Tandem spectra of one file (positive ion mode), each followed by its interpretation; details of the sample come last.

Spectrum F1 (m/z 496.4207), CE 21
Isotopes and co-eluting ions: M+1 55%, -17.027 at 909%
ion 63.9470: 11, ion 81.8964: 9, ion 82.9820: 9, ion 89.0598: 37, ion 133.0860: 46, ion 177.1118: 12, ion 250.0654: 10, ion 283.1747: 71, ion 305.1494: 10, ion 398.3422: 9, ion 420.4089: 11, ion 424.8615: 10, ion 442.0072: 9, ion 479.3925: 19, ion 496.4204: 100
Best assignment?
Ion C26H58NO7+, likely [M+NH4]+ of C26H54O7; structure open. Class: Organooxygen compounds. RT = 26.9 min.
Possible structures for C26H54O7 [M+NH4]+ (probability): 3,6,9,12,15,18-Hexaoxadotriacontan-1-ol, CCCCCCCCCCCCCCOCCOCCOCCOCCOCCOCCO (0.30); CCCCCCCCCCCCC(C)OCCOCCOCCOCCOCCOCCO (in silico) (0.07); other (0.63)

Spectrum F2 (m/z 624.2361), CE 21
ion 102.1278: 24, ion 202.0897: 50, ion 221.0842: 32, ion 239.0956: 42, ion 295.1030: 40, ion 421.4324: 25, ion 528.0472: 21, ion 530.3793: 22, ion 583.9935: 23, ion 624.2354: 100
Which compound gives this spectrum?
Formula C33H30FN7O5 ([M+H]+), rings plus double bonds: 22. No structure assigned. RT = 26.9 min

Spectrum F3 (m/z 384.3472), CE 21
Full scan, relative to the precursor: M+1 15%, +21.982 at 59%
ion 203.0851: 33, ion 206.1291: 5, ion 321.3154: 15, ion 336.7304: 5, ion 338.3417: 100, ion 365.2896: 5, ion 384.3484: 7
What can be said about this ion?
Assigned ions: 338.3417 C22H44NO+, 321.3154 C22H41O+. The ion is C23H46NO3+. RT = 27.1 min

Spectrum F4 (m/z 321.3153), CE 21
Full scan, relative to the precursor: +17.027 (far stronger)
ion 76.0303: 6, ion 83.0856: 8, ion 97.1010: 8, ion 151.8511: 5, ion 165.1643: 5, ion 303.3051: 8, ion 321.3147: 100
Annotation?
The ion is C22H41O+. RT = 27.1 min

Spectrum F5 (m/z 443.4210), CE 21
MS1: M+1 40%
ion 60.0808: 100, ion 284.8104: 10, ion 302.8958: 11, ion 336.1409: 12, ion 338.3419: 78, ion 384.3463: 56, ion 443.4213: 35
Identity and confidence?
Fragments: 338.3419 C22H44NO+, 60.0808 C3H10N+. The ion is C26H55N2O3+. RT = 27.1 min

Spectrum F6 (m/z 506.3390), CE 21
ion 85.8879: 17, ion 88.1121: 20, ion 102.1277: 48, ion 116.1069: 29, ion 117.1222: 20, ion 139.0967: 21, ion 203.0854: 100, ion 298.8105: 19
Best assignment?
The ion is C29H49NO4P+. Another ion of the same compound would help confirm this. RT = 27.6 min

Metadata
Source: Homo sapiens; human cytomegalovirus
Instrument: Thermo Orbitrap Exploris 240
Run details: method: positive mode, reversed phase C18; treatment: HCMV infection with vehicle (water); strain: primary human foreskin fibroblasts (HFF); material: cultured primary fibroblast cells; time: 72 hours post infection; sample source: Primary human fibroblast cells (HFF)
Dataset: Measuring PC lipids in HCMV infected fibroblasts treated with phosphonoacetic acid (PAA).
